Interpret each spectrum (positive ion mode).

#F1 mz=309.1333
309.1331 [100] "C16H21O6+ precursor"; 137.0961 [81] "C9H13O+ loss of C7H8O5"; 109.1015 [62] "C8H13+"; 165.0911 [61] "C10H13O2+ loss of C6H8O4"; 109.0288 [49] "C6H5O2+"; 67.0550 [40] "C5H7+"; 81.0341 [39] "C5H5O+"; 81.0705 [37] "C6H9+"; 135.0806 [17] "C9H11O+ loss of C7H10O5"; 127.0392 [14] "C6H7O3+ loss of C10H14O3"; 107.0859 [11] "C8H11+"; 95.0861 [11] "C7H11+"; 111.0444 [10] "C6H7O2+ loss of C10H14O4"; 79.0549 [9] "C6H7+"; 110.0368 [8]; 55.0551 [8] "C4H7+"; 125.0236 [7] "C6H5O3+ loss of C10H16O3"; 163.0755 [7] "C10H11O2+ loss of C6H10O4"
Call: Likely formula C16H20O6 ([M+H]+, ion C16H21O6+). CE 27.5.

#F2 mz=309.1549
85.0291 [100] "C4H5O2+"; 83.0863 [20] "C6H11+"; 145.0497 [19] "C6H9O4+ loss of C7H16O4"; 97.0290 [18] "C5H5O2+"; 127.0392 [18] "C6H7O3+ loss of C7H18O5"; 101.0967 [14] "C6H13O+"; 69.0343 [14] "C4H5O+"; 55.0552 [8] "C4H7+"; 61.0293 [8] "C2H5O2+"; 109.0289 [7] "C6H5O2+"; 71.0500 [7] "C4H7O+"; 81.0342 [7] "C5H5O+"; 57.0344 [6] "C3H5O+"; 129.0550 [5] "C6H9O3+ loss of C7H16O5"; 69.0707 [4] "C5H9+"; 91.0397 [4] "C3H7O3+"; 147.0442 [4] "C9H7O2+ loss of C4H18O6"; 73.0292 [4]
Call: Likely formula C13H24O8 ([M+H]+, ion C13H25O8+). Class: Fatty Acyls. CE 27.5.

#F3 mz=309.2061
113.0601 [100] "C6H9O2+ loss of C12H20O2"; 291.1958 [53] "C18H27O3+ loss of H2O"; 95.0497 [45] "C6H7O+"; 109.0652 [38] "C7H9O+"; 135.0806 [37] "C9H11O+ loss of C9H18O3"; 57.0344 [35] "C3H5O+"; 85.0655 [33] "C5H9O+"; 67.0551 [29] "C5H7+"; 273.1852 [17] "C18H25O2+ loss of 2 H2O"; 81.0705 [13] "C6H9+"; 93.0704 [13] "C7H9+"; 79.0552 [12] "C6H7+"; 91.0548 [12] "C7H7+"; 217.1588 [12] "C15H21O+ loss of C3H8O3"; 107.0861 [10] "C8H11+"; 105.0702 [10] "C8H9+"; 131.0855 [9] "C10H11+ loss of C8H18O4"; 95.0861 [8] "C7H11+"
Call: Ion formula C18H29O4+; adduct and structure open. CE 27.5.
Candidates for C18H28O4 [M+H]+, with the chance of each: 9-L1-PhytoP (LMFA02030005), CCC1=C(C=CC(O)CCCCCCCC(=O)O)CCC1=O 0.11 | other 0.89

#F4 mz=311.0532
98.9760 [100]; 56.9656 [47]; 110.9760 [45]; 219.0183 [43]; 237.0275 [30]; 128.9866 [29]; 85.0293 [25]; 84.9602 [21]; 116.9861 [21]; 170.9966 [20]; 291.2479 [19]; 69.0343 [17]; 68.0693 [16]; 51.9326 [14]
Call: Unassigned. CE 27.5.

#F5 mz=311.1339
71.0500 [100] "C4H7O+"; 113.0601 [97] "C6H9O2+ loss of C6H14O7"; 131.0705 [80] "C6H11O3+ loss of C6H12O6"; 149.0810 [41] "C6H13O4+ loss of C6H10O5"; 89.0240 [32] "C3H5O3+"; 85.0291 [22] "C4H5O2+"; 98.9758 [17]; 69.0343 [15] "C4H5O+"; 237.0287 [15]; 219.0177 [14]; 71.0136 [13] "C3H3O2+"; 132.0739 [10]; 67.0551 [7] "C5H7+"; 97.0290 [6] "C5H5O2+"; 95.0499 [6] "C6H7O+"; 56.9656 [6]; 110.9757 [6]; 127.0395 [5] "C6H7O3+ loss of C6H16O6"
Call: Likely formula C12H22O9 ([M+H]+, ion C12H23O9+). CE 27.5.
Candidates for C12H22O9 [M+H]+, with the chance of each: CC(CC(O)CC(=O)O)OC1OC(CO)C(O)C(O)C1O 0.21 | CC(O)CC(O)CC(=O)OC1OC(CO)C(O)C(O)C1O (in silico) 0.03 | other 0.76

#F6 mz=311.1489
93.0704 [100] "C7H9+"; 121.1014 [96] "C9H13+ loss of C7H10O6"; 79.0549 [35] "C6H7+"; 119.0858 [29] "C9H11+ loss of C7H12O6"; 107.0859 [25] "C8H11+"; 69.0343 [22] "C4H5O+"; 81.0342 [19] "C5H5O+"; 91.0548 [17] "C7H7+"; 85.0290 [14] "C4H5O2+"; 167.1068 [12] "C10H15O2+ loss of C6H8O4"; 149.0961 [12] "C10H13O+ loss of C6H10O5"; 105.0703 [12] "C8H9+"; 97.0289 [10] "C5H5O2+"; 95.0497 [7] "C6H7O+"; 109.0287 [7] "C6H5O2+"; 293.1380 [6] "C16H21O5+ loss of H2O"; 57.0343 [5] "C3H5O+"; 127.0389 [5] "C6H7O3+ loss of C10H16O3"
Call: Ion formula C16H23O6+; adduct and structure open. CE 27.5.

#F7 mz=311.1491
121.1014 [100] "C9H13+ loss of C7H10O6"; 93.0704 [74] "C7H9+"; 149.0961 [55] "C10H13O+ loss of C6H10O5"; 105.0703 [27] "C8H9+"; 79.0549 [26] "C6H7+"; 81.0342 [25] "C5H5O+"; 91.0548 [21] "C7H7+"; 69.0343 [18] "C4H5O+"; 293.1384 [18] "C16H21O5+ loss of H2O"; 107.0860 [17] "C8H11+"; 85.0291 [15] "C4H5O2+"; 81.0706 [11] "C6H9+"; 119.0859 [10] "C9H11+ loss of C7H12O6"; 131.0858 [9] "C10H11+ loss of C6H12O6"; 95.0860 [8] "C7H11+"; 109.0287 [8] "C6H5O2+"; 167.1064 [8] "C10H15O2+ loss of C6H8O4"; 95.0496 [8] "C6H7O+"
Call: Ion formula C16H23O6+; adduct and structure open. CE 27.5.

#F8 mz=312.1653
85.0291 [100] "C4H5O2+"; 145.0496 [53] "C6H9O4+ loss of C6H17NO4"; 97.0290 [26] "C5H5O2+"; 127.0392 [24] "C6H7O3+ loss of C6H19NO5"; 87.0811 [22] "C5H11O+"; 69.0343 [17] "C4H5O+"; 163.0600 [13] "C6H11O5+ loss of C6H15NO3"; 61.0293 [12] "C2H5O2+"; 69.0707 [10] "C5H9+"; 81.0341 [8] "C5H5O+"; 109.0288 [7] "C6H5O2+"; 91.0397 [6] "C3H7O3+"; 133.0860 [5] "C6H13O3+ loss of C6H13NO5"; 57.0344 [5] "C3H5O+"; 73.0292 [5] "C3H5O2+"; 99.0446 [4]; 71.0499 [3]; 55.0188 [3]
Call: Likely formula C12H22O8 ([M+NH4]+, ion C12H26NO8+). CE 27.5.

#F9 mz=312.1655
85.0291 [100] "C4H5O2+"; 145.0497 [49] "C6H9O4+ loss of C6H17NO4"; 97.0291 [26] "C5H5O2+"; 127.0393 [24] "C6H7O3+ loss of C6H19NO5"; 87.0811 [21] "C5H11O+"; 69.0344 [18] "C4H5O+"; 163.0604 [13] "C6H11O5+ loss of C6H15NO3"; 61.0294 [9] "C2H5O2+"; 69.0708 [8] "C5H9+"; 81.0343 [8] "C5H5O+"; 109.0290 [7] "C6H5O2+"; 198.0488 [7]; 91.0397 [7] "C3H7O3+"; 133.0860 [6] "C6H13O3+ loss of C6H13NO5"; 182.0531 [6]; 57.0344 [6] "C3H5O+"; 294.0697 [5]; 264.0588 [5]
Call: Likely formula C12H22O8 ([M+NH4]+, ion C12H26NO8+). CE 27.5.

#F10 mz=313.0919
167.0339 [100] "C8H7O4+ loss of C6H10O4"; 221.0444 [9] "C11H9O5+ loss of C3H8O3"; 157.0496 [9] "C7H9O4+ loss of C7H8O4"; 111.0445 [4] "C6H7O2+"; 295.0801 [4]; 83.0498 [3]; 168.0370 [3]; 233.0813 [3]; 81.0706 [2]; 65.0393 [2]; 193.0499 [2]
Call: Ion formula C14H17O8+; adduct and structure open. CE 27.5.

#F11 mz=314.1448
117.0550 [100] "C5H9O3+ loss of C6H15NO6"; 153.0183 [32] "C7H5O4+ loss of C4H19NO5"; 99.0446 [15] "C5H7O2+"; 85.0291 [10] "C4H5O2+"; 73.0292 [9] "C3H5O2+"; 57.0344 [7] "C3H5O+"; 69.0343 [5] "C4H5O+"; 71.0500 [5] "C4H7O+"; 71.0136 [5] "C3H3O2+"; 81.0341 [4] "C5H5O+"; 127.0388 [4]; 97.0288 [4]; 145.0494 [3]; 75.0449 [3]; 59.0500 [2]; 109.0289 [2]; 143.0340 [2]; 61.0292 [2]
Call: Likely formula C11H20O9 ([M+NH4]+, ion C11H24NO9+). CE 27.5.

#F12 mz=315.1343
315.1342 [100] "C17H19N2O4+ precursor"; 192.0658 [41] "C10H10NO3+ loss of C7H9NO"; 241.0976 [29] "C14H13N2O2+ loss of C3H6O2"; 300.1106 [27] "C16H16N2O4+•"; 168.0658 [18] "C8H10NO3+ loss of C9H9NO"; 180.0656 [15] "C9H10NO3+ loss of C8H9NO"; 255.1130 [14] "C15H15N2O2+ loss of C2H4O2"; 287.1391 [11] "C16H19N2O3+ loss of CO"; 153.0185 [11] "C7H5O4+ loss of C10H14N2"; 124.0761 [10] "C7H10NO+ loss of C10H9NO3"; 227.1177 [10] "C14H15N2O+ loss of C3H4O3"; 147.0682 [9] "C9H9NO+•"; 104.0500 [9] "C7H6N+"; 194.0815 [8] "C10H12NO3+ loss of C7H7NO"; 213.1025 [8] "C13H13N2O+ loss of C4H6O3"; 273.1234 [7] "C15H17N2O3+ loss of C2H2O"; 122.0603 [6] "C7H8NO+ loss of C10H11NO3"; 94.0656 [5] "C6H8N+"
Call: Best formula C17H18N2O4 as [M+H]+; not identified further. CE 27.5.

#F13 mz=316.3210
316.3209 [100] "C19H42NO2+ precursor"; 106.0866 [31]; 88.0763 [24]; 57.0708 [15] "C4H9+"; 70.0659 [15]; 71.0863 [8] "C5H11+"; 85.1017 [4] "C6H13+"; 298.3102 [1]
Call: Ion formula C19H42NO2+; adduct and structure open. CE 27.5.

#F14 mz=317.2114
95.0498 [100] "C6H7O+"; 81.0342 [70] "C5H5O+"; 317.2110 [48] "C20H29O3+ precursor"; 123.1171 [43] "C9H15+ loss of C11H14O3"; 67.0552 [26] "C5H7+"; 81.0706 [26] "C6H9+"; 109.1017 [20] "C8H13+"; 95.0863 [19] "C7H11+"; 299.2003 [18] "C20H27O2+ loss of H2O"; 165.1276 [17] "C11H17O+ loss of C9H12O2"; 205.1592 [15] "C14H21O+ loss of C6H8O2"; 109.0651 [15] "C7H9O+"; 123.0445 [14] "C7H7O2+ loss of C13H22O"; 57.0344 [14] "C3H5O+"; 137.1327 [13] "C10H17+ loss of C10H12O3"; 107.0860 [11] "C8H11+"; 123.0810 [9] "C8H11O+ loss of C12H18O2"; 119.0860 [8] "C9H11+ loss of C11H18O3"
Call: Likely formula C20H28O3 ([M+H]+, ion C20H29O3+). CE 27.5.

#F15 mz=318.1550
85.0291 [100] "C4H5O2+"; 121.0652 [85] "C8H9O+ loss of C6H15NO6"; 145.0497 [40] "C6H9O4+ loss of C8H15NO3"; 70.0660 [33]; 127.0392 [20] "C6H7O3+ loss of C8H17NO4"; 139.0393 [20] "C7H7O3+ loss of C7H17NO4"; 97.0290 [19] "C5H5O2+"; 187.0756 [16] "C12H11O2+ loss of C2H13NO5"; 69.0343 [16] "C4H5O+"; 121.0288 [14] "C7H5O2+ loss of C7H19NO5"; 163.0605 [11] "C6H11O5+ loss of C8H13NO2"; 205.0864 [10] "C12H13O3+ loss of C2H11NO4"; 61.0293 [9] "C2H5O2+"; 109.0289 [9] "C6H5O2+"; 247.0965 [7] "C14H15O4+ loss of H9NO3"; 221.0932 [7]; 229.0860 [7] "C14H13O3+ loss of H11NO4"; 91.0397 [6] "C3H7O3+"
Call: Ion formula C14H24NO7+; adduct and structure open. Class: Organooxygen compounds. CE 27.5.

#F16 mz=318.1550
85.0291 [100] "C4H5O2+"; 121.0651 [71] "C8H9O+ loss of C6H15NO6"; 145.0496 [47] "C6H9O4+ loss of C8H15NO3"; 97.0290 [26] "C5H5O2+"; 127.0393 [22] "C6H7O3+ loss of C8H17NO4"; 180.0869 [21] "C6H14NO5+ loss of C8H10O2"; 69.0343 [19] "C4H5O+"; 187.0755 [13] "C12H11O2+ loss of C2H13NO5"; 61.0293 [11] "C2H5O2+"; 205.0860 [10] "C12H13O3+ loss of C2H11NO4"; 81.0341 [9] "C5H5O+"; 91.0397 [8] "C3H7O3+"; 109.0289 [8] "C6H5O2+"; 163.0605 [8] "C6H11O5+ loss of C8H13NO2"; 57.0343 [8] "C3H5O+"; 73.0292 [7] "C3H5O2+"; 156.1021 [6] "C8H14NO2+ loss of C6H10O5"; 247.0965 [5] "C14H15O4+ loss of H9NO3"
Call: Ion formula C14H24NO7+; adduct and structure open. Class: Organooxygen compounds. CE 27.5.

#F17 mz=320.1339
109.0288 [100] "C6H5O2+"; 141.0547 [97] "C7H9O3+ loss of C6H13NO5"; 85.0291 [46] "C4H5O2+"; 71.0499 [13] "C4H7O+"; 69.0343 [12] "C4H5O+"; 97.0288 [12] "C5H5O2+"; 81.0342 [11] "C5H5O+"; 145.0495 [11] "C6H9O4+ loss of C7H13NO4"; 131.0704 [11] "C6H11O3+ loss of C7H11NO5"; 113.0600 [10] "C6H9O2+"; 127.0393 [9] "C6H7O3+ loss of C7H15NO5"; 61.0293 [6] "C2H5O2+"; 158.0812 [5] "C7H12NO3+ loss of C6H10O5"; 98.9760 [5]; 229.0387 [5]; 116.9865 [4]; 234.9902 [4]; 69.0707 [3]
Call: Likely formula C13H18O8 ([M+NH4]+, ion C13H22NO8+). Class: Organooxygen compounds. CE 27.5.
Candidates for C13H18O8 [M+NH4]+, with the chance of each: Methoxybenzenediol + O-Hex, COc1cc(O)ccc1OC1OC(CO)C(O)C(O)C1O 0.26 | COc1cc(O)cc(OC2OC(CO)C(O)C(O)C2O)c1 0.13 | Tachioside, COc1cc(OC2OC(CO)C(O)C(O)C2O)ccc1O 0.12 | COc1ccc(O)c(OC2OC(CO)C(O)C(O)C2O)c1 0.07 | COc1c(O)cccc1OC1OC(CO)C(O)C(O)C1O 0.06 | other 0.36

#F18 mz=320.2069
211.1329 [100] "C12H19O3+ loss of C3H11NO3"; 285.1694 [92] "C15H25O5+ loss of H2O + NH3"; 193.1224 [88] "C12H17O2+ loss of C3H13NO4"; 81.0342 [81] "C5H5O+"; 81.0706 [30] "C6H9+"; 91.0548 [30] "C7H7+"; 83.0862 [28] "C6H11+"; 267.1592 [25] "C15H23O4+ loss of 2 H2O + NH3"; 95.0499 [24] "C6H7O+"; 175.1122 [23] "C12H15O+ loss of C3H15NO5"; 55.0551 [22] "C4H7+"; 79.0548 [21] "C6H7+"; 105.0701 [21] "C8H9+"; 119.0860 [21] "C9H11+"; 93.0705 [20] "C7H9+"; 67.0551 [19] "C5H7+"; 83.0499 [19] "C5H7O+"; 157.1010 [18] "C12H13+ loss of C3H17NO6"
Call: Likely formula C15H26O6 ([M+NH4]+, ion C15H30NO6+). CE 27.5.

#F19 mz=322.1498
255.0864 [100] "C12H15O6+ loss of CH9NO2"; 81.0706 [31] "C6H9+"; 109.0653 [21] "C7H9O+"; 79.0549 [21] "C6H7+"; 193.0861 [20] "C11H13O3+ loss of C2H11NO5"; 165.0911 [19] "C10H13O2+ loss of C3H11NO6"; 97.0653 [15] "C6H9O+"; 199.0964 [14] "C10H15O4+ loss of C3H9NO4"; 211.0966 [11] "C11H15O4+ loss of C2H9NO4"; 95.0133 [11] "C5H3O2+"; 119.0860 [10] "C9H11+"; 91.0548 [10] "C7H7+"; 163.0754 [10] "C10H11O2+ loss of C3H13NO6"; 227.0914 [9] "C11H15O5+ loss of C2H9NO3"; 95.0496 [9] "C6H7O+"; 209.0811 [9] "C11H13O4+ loss of C2H11NO4"; 147.0802 [8] "C10H11O+ loss of C3H13NO7"; 57.0344 [8] "C3H5O+"
Call: Likely formula C13H20O8 ([M+NH4]+, ion C13H24NO8+). CE 27.5.

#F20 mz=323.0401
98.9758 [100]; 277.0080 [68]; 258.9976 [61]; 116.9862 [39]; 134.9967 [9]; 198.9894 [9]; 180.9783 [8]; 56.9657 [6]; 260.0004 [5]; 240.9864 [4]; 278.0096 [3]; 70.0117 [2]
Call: No annotation. CE 27.5.

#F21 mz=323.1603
164.0706 [100] "C9H10NO2+ loss of C7H13NO3"; 182.0812 [85] "C9H12NO3+ loss of C7H11NO2"; 136.0757 [61] "C8H10NO+ loss of C8H13NO4"; 124.0759 [33] "C7H10NO+ loss of C9H13NO4"; 96.0813 [10] "C6H10N+"; 165.0742 [4]; 183.0850 [3]; 81.0704 [3]; 79.0548 [3]; 305.1508 [2]; 81.0581 [2]; 138.0912 [2]
Call: Ion formula probably C16H23N2O5+. CE 27.5.

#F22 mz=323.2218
305.2109 [100] "C19H29O3+ loss of H2O"; 81.0706 [99] "C6H9+"; 273.1849 [76] "C18H25O2+ loss of CH6O2"; 55.0551 [65] "C4H7+"; 79.0549 [59] "C6H7+"; 119.0857 [59] "C9H11+"; 125.0963 [52] "C8H13O+ loss of C11H18O3"; 57.0344 [51] "C3H5O+"; 97.1016 [48] "C7H13+"; 67.0550 [46] "C5H7+"; 91.0548 [42] "C7H7+"; 107.0859 [38] "C8H11+"; 203.1274 [38] "C10H19O4+ loss of C9H12"; 93.0704 [36] "C7H9+"; 107.0495 [35] "C7H7O+"; 147.0803 [32] "C10H11O+ loss of C9H20O3"; 109.0651 [32] "C7H9O+"; 291.1956 [32] "C18H27O3+ loss of CH4O"
Call: Ion formula C19H31O4+; adduct and structure open. CE 27.5.

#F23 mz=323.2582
95.0860 [100] "C7H11+"; 81.0705 [78] "C6H9+"; 69.0706 [62] "C5H9+"; 123.1170 [49] "C9H15+"; 97.1016 [46] "C7H13+"; 139.1117 [43] "C9H15O+ loss of C11H20O2"; 305.2473 [41] "C20H33O2+ loss of H2O"; 157.1223 [37] "C9H17O2+ loss of C11H18O"; 67.0550 [33] "C5H7+"; 55.0551 [32] "C4H7+"; 93.0704 [32] "C7H9+"; 107.0859 [32] "C8H11+"; 149.1326 [26] "C11H17+ loss of C9H18O3"; 121.1014 [25] "C9H13+"; 323.2576 [23] "C20H35O3+ precursor"; 109.1016 [21] "C8H13+"; 135.1169 [19] "C10H15+ loss of C10H20O3"; 111.1171 [16] "C8H15+"
Call: Ion formula C20H35O3+; adduct and structure open. CE 27.5.

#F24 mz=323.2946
69.0707 [100] "C5H9+"; 57.0708 [86] "C4H9+"; 81.0706 [80] "C6H9+"; 95.0861 [77] "C7H11+"; 71.0864 [72] "C5H11+"; 83.0862 [69] "C6H11+"; 97.1018 [53] "C7H13+"; 55.0551 [52] "C4H7+"; 109.1014 [43] "C8H13+"; 85.1019 [42] "C6H13+"; 111.1173 [31] "C8H15+"; 119.0862 [30] "C9H11+"; 179.1434 [28] "C12H19O+ loss of C9H20O"; 165.1275 [27] "C11H17O+ loss of C10H22O"; 133.1013 [27] "C10H13+ loss of C11H26O2"; 93.0704 [25] "C7H9+"; 67.0551 [25] "C5H7+"; 123.1171 [24] "C9H15+"
Call: Ion formula C21H39O2+; adduct and structure open. CE 27.5.

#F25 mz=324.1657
145.0861 [100] "C7H13O3+ loss of C6H13NO5"; 127.0756 [53] "C7H11O2+ loss of C6H15NO6"; 85.0291 [26] "C4H5O2+"; 109.0652 [25] "C7H9O+"; 81.0706 [22] "C6H9+"; 85.0654 [10] "C5H9O+"; 99.0810 [9] "C6H11O+"; 145.0497 [9] "C6H9O4+ loss of C7H17NO4"; 69.0343 [8] "C4H5O+"; 115.0757 [7] "C6H11O2+"; 97.0291 [5] "C5H5O2+"; 195.1129 [5]; 127.0392 [5] "C6H7O3+ loss of C7H19NO5"; 179.0337 [4]; 191.0818 [4]; 163.0396 [4] "C9H7O3+ loss of C4H19NO5"; 71.0863 [3]; 79.0550 [3]
Call: Likely formula C13H22O8 ([M+NH4]+, ion C13H26NO8+). CE 27.5.

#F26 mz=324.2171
86.0971 [100] "C5H12N+"; 151.1118 [41] "C10H15O+ loss of C8H15NO3"; 132.1021 [30] "C6H14NO2+ loss of C12H16O2"; 278.2116 [27] "C17H28NO2+ loss of CH2O2"; 324.2169 [20] "C18H30NO4+ precursor"; 133.1012 [18] "C10H13+ loss of C8H17NO4"; 105.0703 [13] "C8H9+"; 147.1169 [12] "C11H15+ loss of C7H15NO4"; 93.0704 [12] "C7H9+"; 69.0707 [10] "C5H9+"; 91.0548 [10] "C7H7+"; 109.0652 [9] "C7H9O+"; 81.0705 [7] "C6H9+"; 260.2008 [6] "C17H26NO+ loss of CH2O2 + H2O"; 306.2057 [6] "C18H28NO3+ loss of H2O"; 119.0859 [4] "C9H11+"; 128.1071 [4] "C7H14NO+ loss of C11H16O3"; 175.1119 [4] "C12H15O+ loss of C6H15NO3"
Call: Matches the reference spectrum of JA-L-Ile. Formula C18H29NO4, ion [M+H]+, structure CCC=CCC1C(=O)CCC1CC(=O)NC(C(=O)O)C(C)CC. A positional isomer or stereoisomer could give the same spectrum. Compound class: Organic acids and derivatives > Carboxylic acids and derivatives. CE 27.5.

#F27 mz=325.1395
191.0814 [100] "C10H11N2O2+ loss of C5H10O4"; 147.0916 [94] "C9H11N2+ loss of C6H10O6"; 325.1395 [90] "C15H21N2O6+ precursor"; 281.1494 [45] "C14H21N2O4+ loss of CO2"; 69.0343 [9] "C4H5O+"; 307.1283 [8] "C15H19N2O5+ loss of H2O"; 145.0761 [8] "C9H9N2+ loss of C6H12O6"; 57.0344 [5] "C3H5O+"; 148.0952 [3]; 192.0851 [3]; 61.0293 [3]; 159.0919 [3]; 263.1404 [3]; 99.0444 [3]; 71.0497 [2]; 173.0714 [2]
Call: Likely formula C15H20N2O6 ([M+H]+, ion C15H21N2O6+). CE 27.5.
Candidates for C15H20N2O6 [M+H]+, with the chance of each: Quinoxalinedione + 2Methyl +, Cc1cc2[nH]c(=O)c(=O)n(CC(O)C(O)C(O)CO)c2cc1C 0.20 | Cc1cc2nc(C(=O)O)n(CC(O)C(O)C(O)CO)c2cc1C (in silico) 0.16 | other 0.64

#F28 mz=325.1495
85.0655 [100] "C5H9O+"; 127.0756 [96] "C7H11O2+ loss of C6H14O7"; 163.0967 [40] "C7H15O4+ loss of C6H10O5"; 145.0860 [36] "C7H13O3+ loss of C6H12O6"; 103.0394 [31] "C4H7O3+"; 71.0500 [26] "C4H7O+"; 67.0551 [14] "C5H7+"; 61.0293 [10] "C2H5O2+"; 113.0601 [10] "C6H9O2+"; 85.0291 [10] "C4H5O2+"; 131.0705 [9] "C6H11O3+ loss of C7H14O6"; 71.0136 [7] "C3H3O2+"; 95.0497 [6] "C6H7O+"; 128.0788 [5]; 127.0392 [4] "C6H7O3+ loss of C7H18O6"; 55.0550 [3]; 89.0234 [3]; 69.8977 [3]
Call: Likely formula C13H24O9 ([M+H]+, ion C13H25O9+). Class: Fatty Acyls. CE 27.5.
Candidates for C13H24O9 [M+H]+, with the chance of each: COC(=O)CC(CC(C)O)OC1OC(CO)C(O)C(O)C1O 0.07 | COC(=O)CC(O)CC(C)OC1OC(CO)C(O)C(O)C1O (in silico) 0.03 | other 0.90

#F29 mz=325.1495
85.0655 [100] "C5H9O+"; 127.0755 [88] "C7H11O2+ loss of C6H14O7"; 163.0966 [41] "C7H15O4+ loss of C6H10O5"; 145.0860 [37] "C7H13O3+ loss of C6H12O6"; 103.0395 [32] "C4H7O3+"; 71.0499 [29] "C4H7O+"; 67.0551 [17] "C5H7+"; 85.0290 [12] "C4H5O2+"; 113.0600 [11] "C6H9O2+"; 131.0705 [11] "C6H11O3+ loss of C7H14O6"; 61.0292 [9] "C2H5O2+"; 71.0137 [8] "C3H3O2+"; 95.0497 [7] "C6H7O+"; 69.0343 [6] "C4H5O+"; 127.0397 [4] "C6H7O3+ loss of C7H18O6"; 55.0551 [4] "C4H7+"; 89.0240 [4] "C3H5O3+"; 97.0290 [4]
Call: Likely formula C13H24O9 ([M+H]+, ion C13H25O9+). Class: Fatty Acyls. CE 27.5.
Candidates for C13H24O9 [M+H]+, with the chance of each: COC(=O)CC(CC(C)O)OC1OC(CO)C(O)C(O)C1O 0.07 | COC(=O)CC(O)CC(C)OC1OC(CO)C(O)C(O)C1O (in silico) 0.03 | other 0.90

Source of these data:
Source given for the study: Bergenia purpurascens
Mass spectrometer: Q Exactive
Title: Reference metabolome of Bergenia purpurascens, several tissues, redundant spectra removed
